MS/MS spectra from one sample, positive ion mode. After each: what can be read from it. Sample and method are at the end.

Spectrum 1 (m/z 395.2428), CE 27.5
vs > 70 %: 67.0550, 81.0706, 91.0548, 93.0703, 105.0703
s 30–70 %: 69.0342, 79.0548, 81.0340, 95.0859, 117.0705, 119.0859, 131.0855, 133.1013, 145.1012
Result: Composition C22H35O6+; not identified further. (p = 0.99).
Peaks: 67.0550 C5H7+; 69.0342 C4H5O+; 79.0548 C6H7+; 81.0340 C5H5O+; 81.0706 C6H9+; 91.0548 C7H7+; 93.0703 C7H9+; 95.0859 C7H11+; 105.0703 C8H9+; 117.0705 C9H9+; 119.0859 C9H11+; 131.0855 C10H11+; 133.1013 C10H13+; 145.1012 C11H13+

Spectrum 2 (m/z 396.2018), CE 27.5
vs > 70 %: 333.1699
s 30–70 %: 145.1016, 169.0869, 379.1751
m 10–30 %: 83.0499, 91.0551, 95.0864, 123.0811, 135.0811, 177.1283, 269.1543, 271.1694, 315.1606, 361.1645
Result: C20H30NO7+; most likely C20H26O7 as [M+NH4]+. No structure assigned. (p = 0.99).
Peaks: 83.0499 C5H7O+; 91.0551 C7H7+; 95.0864 C7H11+; 123.0811 C8H11O+; 135.0811 C9H11O+; 145.1016 C11H13+; 169.0869 C9H13O3+; 177.1283 C12H17O+; 269.1543 C18H21O2+; 271.1694 C18H23O2+; 333.1699 C19H25O5+ (loss of CH5NO2); 361.1645 C20H25O6+ (loss of H2O + NH3); 379.1751 C20H27O7+ (loss of NH3)

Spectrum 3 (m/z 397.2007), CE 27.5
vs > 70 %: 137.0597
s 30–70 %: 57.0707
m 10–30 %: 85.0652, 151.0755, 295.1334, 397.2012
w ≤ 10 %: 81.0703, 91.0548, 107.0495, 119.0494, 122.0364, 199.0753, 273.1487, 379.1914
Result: Composition C24H29O5+; not identified further. (p = 0.98).
Peaks: 57.0707 C4H9+; 81.0703 C6H9+; 85.0652 C5H9O+; 91.0548 C7H7+; 107.0495 C7H7O+; 119.0494 C8H7O+; 137.0597 C8H9O2+; 151.0755 C9H11O2+; 199.0753 C13H11O2+; 273.1487 C17H21O3+; 295.1334 C19H19O3+; 379.1914 C24H27O4+ (loss of H2O); 397.2012 C24H29O5+ (precursor)

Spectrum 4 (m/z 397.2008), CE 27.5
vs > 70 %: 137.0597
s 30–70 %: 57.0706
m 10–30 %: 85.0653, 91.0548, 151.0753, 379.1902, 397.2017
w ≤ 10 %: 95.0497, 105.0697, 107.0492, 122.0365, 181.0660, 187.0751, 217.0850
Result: Composition C24H29O5+; not identified further. (p = 0.98).
Peaks: 57.0706 C4H9+; 85.0653 C5H9O+; 91.0548 C7H7+; 95.0497 C6H7O+; 105.0697 C8H9+; 107.0492 C7H7O+; 137.0597 C8H9O2+; 151.0753 C9H11O2+; 187.0751 C12H11O2+; 379.1902 C24H27O4+ (loss of H2O); 397.2017 C24H29O5+ (precursor)

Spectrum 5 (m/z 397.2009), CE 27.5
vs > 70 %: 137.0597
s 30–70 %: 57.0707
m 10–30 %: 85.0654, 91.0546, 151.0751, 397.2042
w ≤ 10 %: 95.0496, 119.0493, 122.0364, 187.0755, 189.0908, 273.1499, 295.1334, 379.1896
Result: Composition C24H29O5+; not identified further. (p = 0.98).
Peaks: 57.0707 C4H9+; 85.0654 C5H9O+; 91.0546 C7H7+; 119.0493 C8H7O+; 137.0597 C8H9O2+; 151.0751 C9H11O2+; 187.0755 C12H11O2+; 189.0908 C12H13O2+; 295.1334 C19H19O3+; 379.1896 C24H27O4+ (loss of H2O); 397.2042 C24H29O5+ (precursor)

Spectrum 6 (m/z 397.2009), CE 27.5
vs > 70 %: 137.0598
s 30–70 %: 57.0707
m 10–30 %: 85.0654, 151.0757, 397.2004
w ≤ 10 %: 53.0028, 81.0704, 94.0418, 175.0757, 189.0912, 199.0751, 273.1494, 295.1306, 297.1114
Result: Composition C24H29O5+; not identified further. (p = 0.98).
Peaks: 53.0028 C3HO+; 57.0707 C4H9+; 81.0704 C6H9+; 85.0654 C5H9O+; 137.0598 C8H9O2+; 151.0757 C9H11O2+; 175.0757 C11H11O2+; 189.0912 C12H13O2+; 199.0751 C13H11O2+; 273.1494 C17H21O3+; 397.2004 C24H29O5+ (precursor)

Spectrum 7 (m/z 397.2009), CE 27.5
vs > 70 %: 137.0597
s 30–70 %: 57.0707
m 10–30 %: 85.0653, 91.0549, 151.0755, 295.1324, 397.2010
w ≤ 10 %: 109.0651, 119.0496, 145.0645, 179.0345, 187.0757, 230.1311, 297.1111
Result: Composition C24H29O5+; not identified further. (p = 0.98).
Peaks: 57.0707 C4H9+; 85.0653 C5H9O+; 91.0549 C7H7+; 109.0651 C7H9O+; 119.0496 C8H7O+; 137.0597 C8H9O2+; 145.0645 C10H9O+; 151.0755 C9H11O2+; 179.0345 C9H7O4+; 187.0757 C12H11O2+; 295.1324 C19H19O3+; 397.2010 C24H29O5+ (precursor)

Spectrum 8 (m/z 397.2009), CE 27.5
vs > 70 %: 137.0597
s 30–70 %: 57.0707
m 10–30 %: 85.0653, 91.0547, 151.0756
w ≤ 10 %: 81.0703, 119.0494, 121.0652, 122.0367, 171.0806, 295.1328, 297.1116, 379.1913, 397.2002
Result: Composition C24H29O5+; not identified further. (p = 0.98).
Peaks: 57.0707 C4H9+; 81.0703 C6H9+; 85.0653 C5H9O+; 91.0547 C7H7+; 119.0494 C8H7O+; 121.0652 C8H9O+; 137.0597 C8H9O2+; 151.0756 C9H11O2+; 171.0806 C12H11O+; 295.1328 C19H19O3+; 297.1116 C18H17O4+; 379.1913 C24H27O4+ (loss of H2O); 397.2002 C24H29O5+ (precursor)

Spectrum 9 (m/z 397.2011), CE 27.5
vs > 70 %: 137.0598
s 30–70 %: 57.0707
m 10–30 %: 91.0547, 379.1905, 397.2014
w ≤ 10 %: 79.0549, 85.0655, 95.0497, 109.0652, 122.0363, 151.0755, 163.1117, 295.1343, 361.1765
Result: Composition C24H29O5+; not identified further. (p = 0.98).
Peaks: 57.0707 C4H9+; 85.0655 C5H9O+; 91.0547 C7H7+; 95.0497 C6H7O+; 109.0652 C7H9O+; 137.0598 C8H9O2+; 151.0755 C9H11O2+; 163.1117 C11H15O+; 379.1905 C24H27O4+ (loss of H2O); 397.2014 C24H29O5+ (precursor)

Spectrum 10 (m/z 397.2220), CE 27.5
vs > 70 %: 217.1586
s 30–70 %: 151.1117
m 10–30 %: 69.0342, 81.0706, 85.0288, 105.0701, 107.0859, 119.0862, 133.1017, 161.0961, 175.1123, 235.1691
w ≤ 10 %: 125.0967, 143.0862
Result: Composition C21H33O7+; not identified further. (p = 1.00).
Peaks: 69.0342 C4H5O+; 81.0706 C6H9+; 85.0288 C4H5O2+; 105.0701 C8H9+; 107.0859 C8H11+; 119.0862 C9H11+; 125.0967 C8H13O+; 133.1017 C10H13+; 143.0862 C11H11+; 151.1117 C10H15O+; 161.0961 C11H13O+; 175.1123 C12H15O+; 217.1586 C15H21O+; 235.1691 C15H23O2+

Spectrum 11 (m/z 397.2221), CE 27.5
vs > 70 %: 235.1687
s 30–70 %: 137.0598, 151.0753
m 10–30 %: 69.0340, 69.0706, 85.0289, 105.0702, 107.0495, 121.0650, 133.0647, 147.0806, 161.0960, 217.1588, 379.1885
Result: Composition C21H33O7+; not identified further. (p = 0.95).
Peaks: 69.0340 C4H5O+; 69.0706 C5H9+; 85.0289 C4H5O2+; 105.0702 C8H9+; 107.0495 C7H7O+; 121.0650 C8H9O+; 133.0647 C9H9O+; 137.0598 C8H9O2+; 147.0806 C10H11O+; 151.0753 C9H11O2+; 161.0960 C11H13O+; 217.1588 C15H21O+; 235.1687 C15H23O2+

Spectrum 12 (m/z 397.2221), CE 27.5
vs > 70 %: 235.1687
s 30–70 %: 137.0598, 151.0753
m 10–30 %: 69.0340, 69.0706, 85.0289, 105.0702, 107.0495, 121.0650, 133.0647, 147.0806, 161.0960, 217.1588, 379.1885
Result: Composition C21H33O7+; not identified further. (p = 0.95).
Peaks: 69.0340 C4H5O+; 69.0706 C5H9+; 85.0289 C4H5O2+; 105.0702 C8H9+; 107.0495 C7H7O+; 121.0650 C8H9O+; 133.0647 C9H9O+; 137.0598 C8H9O2+; 147.0806 C10H11O+; 151.0753 C9H11O2+; 161.0960 C11H13O+; 217.1588 C15H21O+; 235.1687 C15H23O2+

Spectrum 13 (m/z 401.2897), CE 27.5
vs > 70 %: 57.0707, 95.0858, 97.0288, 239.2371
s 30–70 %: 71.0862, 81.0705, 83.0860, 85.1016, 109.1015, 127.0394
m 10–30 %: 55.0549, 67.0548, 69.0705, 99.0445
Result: Composition C22H41O6+; not identified further. (p = 1.00).
Peaks: 55.0549 C4H7+; 57.0707 C4H9+; 67.0548 C5H7+; 69.0705 C5H9+; 71.0862 C5H11+; 81.0705 C6H9+; 83.0860 C6H11+; 85.1016 C6H13+; 95.0858 C7H11+; 97.0288 C5H5O2+; 99.0445 C5H7O2+; 109.1015 C8H13+; 127.0394 C6H7O3+; 239.2371 C16H31O+

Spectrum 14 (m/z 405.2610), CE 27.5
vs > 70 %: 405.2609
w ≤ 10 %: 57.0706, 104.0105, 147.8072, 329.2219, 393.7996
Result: Not annotated.

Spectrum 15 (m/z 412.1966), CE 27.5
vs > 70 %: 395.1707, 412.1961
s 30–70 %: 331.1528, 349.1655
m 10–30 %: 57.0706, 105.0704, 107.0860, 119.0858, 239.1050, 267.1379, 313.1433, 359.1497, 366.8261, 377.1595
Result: C20H30NO8+; most likely C20H26O8 as [M+NH4]+. No structure assigned. (p = 0.99).
Possible structures for C20H26O8 [M+NH4]+ (probability): 0.07 Glaucarubolone, CC1=CC(=O)C(O)C2(C)C1CC1OC(=O)C(O)C3C(C)C(O)C4(O)OCC13C42; 0.04 CC1COC2CC34C5CC(C(C)(C)C)C36C(OC(=O)C6O)OC4(C(=O)O5)C12O; 0.04 CC1C(=O)OC2CC34C5CC(C(C)(C)C)C36C(OC(=O)C6O)OC4(C(O)O5)C21; 0.85 not listed
Peaks: 57.0706 C4H9+; 105.0704 C8H9+; 107.0860 C8H11+; 119.0858 C9H11+; 267.1379 C18H19O2+; 313.1433 C19H21O4+ (loss of CH9NO4); 349.1655 C19H25O6+ (loss of CH5NO2); 359.1497 C20H23O6+ (loss of 2 H2O + NH3); 377.1595 C20H25O7+ (loss of H2O + NH3); 395.1707 C20H27O8+ (loss of NH3); 412.1961 C20H30NO8+ (precursor)

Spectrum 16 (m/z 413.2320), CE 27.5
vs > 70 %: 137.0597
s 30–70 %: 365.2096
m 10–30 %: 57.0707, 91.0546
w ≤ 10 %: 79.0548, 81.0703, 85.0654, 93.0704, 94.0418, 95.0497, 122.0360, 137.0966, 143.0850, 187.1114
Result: Composition C25H33O5+; not identified further. (p = 0.97).
Peaks: 57.0707 C4H9+; 79.0548 C6H7+; 81.0703 C6H9+; 85.0654 C5H9O+; 91.0546 C7H7+; 93.0704 C7H9+; 95.0497 C6H7O+; 137.0597 C8H9O2+; 137.0966 C9H13O+; 143.0850 C11H11+; 187.1114 C13H15O+

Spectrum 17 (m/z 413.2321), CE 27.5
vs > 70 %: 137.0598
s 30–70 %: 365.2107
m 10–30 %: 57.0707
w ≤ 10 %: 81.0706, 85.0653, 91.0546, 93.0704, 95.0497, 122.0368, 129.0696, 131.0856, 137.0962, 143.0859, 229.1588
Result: Composition C25H33O5+; not identified further. (p = 0.97).
Peaks: 57.0707 C4H9+; 81.0706 C6H9+; 85.0653 C5H9O+; 91.0546 C7H7+; 93.0704 C7H9+; 95.0497 C6H7O+; 129.0696 C10H9+; 131.0856 C10H11+; 137.0598 C8H9O2+; 137.0962 C9H13O+; 143.0859 C11H11+; 229.1588 C16H21O+; 365.2107 C24H29O3+ (loss of CH4O2)

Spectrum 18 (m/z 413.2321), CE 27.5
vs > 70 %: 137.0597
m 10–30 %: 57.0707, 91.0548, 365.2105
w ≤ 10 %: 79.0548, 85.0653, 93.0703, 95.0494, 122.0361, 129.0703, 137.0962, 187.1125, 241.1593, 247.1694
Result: Composition C25H33O5+; not identified further. (p = 0.97).
Peaks: 57.0707 C4H9+; 79.0548 C6H7+; 85.0653 C5H9O+; 91.0548 C7H7+; 93.0703 C7H9+; 95.0494 C6H7O+; 129.0703 C10H9+; 137.0597 C8H9O2+; 137.0962 C9H13O+; 187.1125 C13H15O+; 241.1593 C17H21O+; 247.1694 C16H23O2+; 365.2105 C24H29O3+ (loss of CH4O2)

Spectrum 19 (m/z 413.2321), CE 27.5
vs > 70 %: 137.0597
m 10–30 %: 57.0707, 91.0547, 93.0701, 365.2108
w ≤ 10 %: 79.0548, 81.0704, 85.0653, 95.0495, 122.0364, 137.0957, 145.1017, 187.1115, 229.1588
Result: Composition C25H33O5+; not identified further. (p = 0.97).
Peaks: 57.0707 C4H9+; 79.0548 C6H7+; 81.0704 C6H9+; 85.0653 C5H9O+; 91.0547 C7H7+; 93.0701 C7H9+; 95.0495 C6H7O+; 137.0597 C8H9O2+; 137.0957 C9H13O+; 145.1017 C11H13+; 187.1115 C13H15O+; 229.1588 C16H21O+; 365.2108 C24H29O3+ (loss of CH4O2)

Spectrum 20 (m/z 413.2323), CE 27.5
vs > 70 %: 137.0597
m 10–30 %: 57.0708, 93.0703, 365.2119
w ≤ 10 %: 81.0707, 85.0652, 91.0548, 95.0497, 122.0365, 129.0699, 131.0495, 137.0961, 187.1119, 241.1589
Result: Composition C25H33O5+; not identified further. (p = 0.97).
Peaks: 57.0708 C4H9+; 81.0707 C6H9+; 85.0652 C5H9O+; 91.0548 C7H7+; 93.0703 C7H9+; 95.0497 C6H7O+; 129.0699 C10H9+; 131.0495 C9H7O+; 137.0597 C8H9O2+; 137.0961 C9H13O+; 187.1119 C13H15O+; 241.1589 C17H21O+; 365.2119 C24H29O3+ (loss of CH4O2)

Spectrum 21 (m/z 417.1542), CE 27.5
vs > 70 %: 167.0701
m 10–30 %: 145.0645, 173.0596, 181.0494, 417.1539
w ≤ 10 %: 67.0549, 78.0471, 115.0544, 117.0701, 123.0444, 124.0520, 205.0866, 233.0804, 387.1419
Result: Composition C22H25O8+; not identified further. Class: Furanoid lignans. (p = 0.99).
Possible structures for C22H26O9 [M+H-H2O]+ (probability): 0.34 Ciwujiatone, COc1cc(C(=O)C2COC(c3cc(OC)c(O)c(OC)c3)C2CO)cc(OC)c1O; 0.66 not listed
Peaks: 115.0544 C9H7+; 117.0701 C9H9+; 123.0444 C7H7O2+; 145.0645 C10H9O+; 167.0701 C9H11O3+; 173.0596 C11H9O2+; 181.0494 C9H9O4+; 233.0804 C13H13O4+; 417.1539 C22H25O8+ (precursor)

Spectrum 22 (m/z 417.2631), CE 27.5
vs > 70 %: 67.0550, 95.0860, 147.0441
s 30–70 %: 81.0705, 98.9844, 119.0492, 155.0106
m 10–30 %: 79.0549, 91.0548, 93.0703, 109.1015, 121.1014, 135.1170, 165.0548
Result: Composition C25H37O5+; not identified further. (p = 1.00).
Peaks: 67.0550 C5H7+; 79.0549 C6H7+; 81.0705 C6H9+; 91.0548 C7H7+; 93.0703 C7H9+; 95.0860 C7H11+; 109.1015 C8H13+; 119.0492 C8H7O+; 121.1014 C9H13+; 135.1170 C10H15+; 147.0441 C9H7O2+; 165.0548 C9H9O3+

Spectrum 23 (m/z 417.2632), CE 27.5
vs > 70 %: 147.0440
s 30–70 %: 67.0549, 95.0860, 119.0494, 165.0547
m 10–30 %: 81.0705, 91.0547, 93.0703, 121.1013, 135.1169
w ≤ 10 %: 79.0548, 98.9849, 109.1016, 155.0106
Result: Composition C25H37O5+; not identified further. (p = 1.00).
Peaks: 67.0549 C5H7+; 79.0548 C6H7+; 81.0705 C6H9+; 91.0547 C7H7+; 93.0703 C7H9+; 95.0860 C7H11+; 109.1016 C8H13+; 119.0494 C8H7O+; 121.1013 C9H13+; 135.1169 C10H15+; 147.0440 C9H7O2+; 165.0547 C9H9O3+

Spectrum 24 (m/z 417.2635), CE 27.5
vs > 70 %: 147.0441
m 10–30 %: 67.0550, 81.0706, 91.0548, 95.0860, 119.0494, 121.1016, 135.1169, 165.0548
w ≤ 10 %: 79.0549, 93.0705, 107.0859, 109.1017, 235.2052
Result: Composition C25H37O5+; not identified further. (p = 1.00).
Peaks: 67.0550 C5H7+; 79.0549 C6H7+; 81.0706 C6H9+; 91.0548 C7H7+; 93.0705 C7H9+; 95.0860 C7H11+; 107.0859 C8H11+; 109.1017 C8H13+; 119.0494 C8H7O+; 121.1016 C9H13+; 135.1169 C10H15+; 147.0441 C9H7O2+; 165.0548 C9H9O3+

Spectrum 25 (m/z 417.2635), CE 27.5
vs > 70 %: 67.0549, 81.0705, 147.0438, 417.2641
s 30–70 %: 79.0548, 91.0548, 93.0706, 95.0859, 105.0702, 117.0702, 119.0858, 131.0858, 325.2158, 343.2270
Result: Composition C25H37O5+; not identified further. (p = 1.00).
Peaks: 67.0549 C5H7+; 79.0548 C6H7+; 81.0705 C6H9+; 91.0548 C7H7+; 93.0706 C7H9+; 95.0859 C7H11+; 105.0702 C8H9+; 117.0702 C9H9+; 119.0858 C9H11+; 131.0858 C10H11+; 147.0438 C9H7O2+; 325.2158 C22H29O2+ (loss of C3H8O3); 343.2270 C22H31O3+ (loss of C3H6O2); 417.2641 C25H37O5+ (precursor)

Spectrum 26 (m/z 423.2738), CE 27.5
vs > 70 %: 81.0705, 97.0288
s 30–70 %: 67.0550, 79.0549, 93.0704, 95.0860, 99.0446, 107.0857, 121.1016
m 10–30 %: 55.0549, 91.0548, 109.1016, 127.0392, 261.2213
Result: Composition C24H39O6+; not identified further. (p = 0.98).
Peaks: 55.0549 C4H7+; 67.0550 C5H7+; 79.0549 C6H7+; 81.0705 C6H9+; 91.0548 C7H7+; 93.0704 C7H9+; 95.0860 C7H11+; 97.0288 C5H5O2+; 99.0446 C5H7O2+; 107.0857 C8H11+; 109.1016 C8H13+; 121.1016 C9H13+; 127.0392 C6H7O3+; 261.2213 C18H29O+

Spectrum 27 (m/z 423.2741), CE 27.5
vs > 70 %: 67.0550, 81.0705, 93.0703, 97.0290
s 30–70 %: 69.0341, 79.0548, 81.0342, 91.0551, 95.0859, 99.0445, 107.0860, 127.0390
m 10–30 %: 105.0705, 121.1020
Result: Composition C24H39O6+; not identified further. (p = 0.98).
Peaks: 67.0550 C5H7+; 69.0341 C4H5O+; 79.0548 C6H7+; 81.0342 C5H5O+; 81.0705 C6H9+; 91.0551 C7H7+; 93.0703 C7H9+; 95.0859 C7H11+; 97.0290 C5H5O2+; 99.0445 C5H7O2+; 105.0705 C8H9+; 107.0860 C8H11+; 121.1020 C9H13+; 127.0390 C6H7O3+

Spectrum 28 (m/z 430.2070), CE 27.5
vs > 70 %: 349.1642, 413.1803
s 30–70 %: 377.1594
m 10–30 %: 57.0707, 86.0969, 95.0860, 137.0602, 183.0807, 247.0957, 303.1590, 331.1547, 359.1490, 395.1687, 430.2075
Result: Composition C20H32NO9+; not identified further. (p = 0.99).
Peaks: 57.0707 C4H9+; 95.0860 C7H11+; 137.0602 C8H9O2+; 183.0807 C13H11O+; 303.1590 C18H23O4+; 331.1547 C19H23O5+ (loss of CH9NO4); 349.1642 C19H25O6+ (loss of CH7NO3); 359.1490 C20H23O6+ (loss of H9NO3); 377.1594 C20H25O7+ (loss of 2 H2O + NH3); 413.1803 C20H29O9+ (loss of NH3); 430.2075 C20H32NO9+ (precursor)

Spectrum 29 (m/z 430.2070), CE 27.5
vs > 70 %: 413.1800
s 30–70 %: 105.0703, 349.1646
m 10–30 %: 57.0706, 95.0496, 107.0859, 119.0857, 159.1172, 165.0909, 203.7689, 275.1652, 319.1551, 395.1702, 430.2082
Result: Tentative composition C20H32NO9+. (p = 0.80).
Peaks: 57.0706 C4H9+; 95.0496 C6H7O+; 105.0703 C8H9+; 107.0859 C8H11+; 119.0857 C9H11+; 159.1172 C12H15+; 165.0909 C10H13O2+; 275.1652 C17H23O3+; 319.1551 C18H23O5+; 349.1646 C19H25O6+ (loss of CH7NO3); 395.1702 C20H27O8+ (loss of H2O + NH3); 413.1800 C20H29O9+ (loss of NH3); 430.2082 C20H32NO9+ (precursor)

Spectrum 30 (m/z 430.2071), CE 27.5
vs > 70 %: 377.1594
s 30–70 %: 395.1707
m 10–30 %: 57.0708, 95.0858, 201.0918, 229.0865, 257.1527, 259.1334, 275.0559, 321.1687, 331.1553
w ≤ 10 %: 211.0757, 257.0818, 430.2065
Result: C20H32NO9+; most likely C20H28O9 as [M+NH4]+. No structure assigned. (p = 0.98).
Possible structures for C20H28O9 [M+NH4]+ (probability): 0.09 Trachyspic acid, CCCCCCCCCC1=COC2(CC(C(=O)O)C(CC(=O)O)(C(=O)O)O2)C1=O; 0.06 CC1COC2CC34C5OC(=O)C3(OC3OC(O)C(O)C34C(C(C)(C)C)C5O)C12O; 0.04 CC1COC2C(O)C34C5CC(C(C)(C)C)C36C(OC(O)C6O)OC4(C(=O)O5)C12O; 0.81 not listed
Peaks: 57.0708 C4H9+; 95.0858 C7H11+; 201.0918 C13H13O2+; 211.0757 C14H11O2+; 229.0865 C14H13O3+; 331.1553 C19H23O5+ (loss of CH9NO4); 377.1594 C20H25O7+ (loss of 2 H2O + NH3); 395.1707 C20H27O8+ (loss of H2O + NH3); 430.2065 C20H32NO9+ (precursor)

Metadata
Species named by the depositors: Ginkgo biloba
Acquired on: Q Exactive
Dataset: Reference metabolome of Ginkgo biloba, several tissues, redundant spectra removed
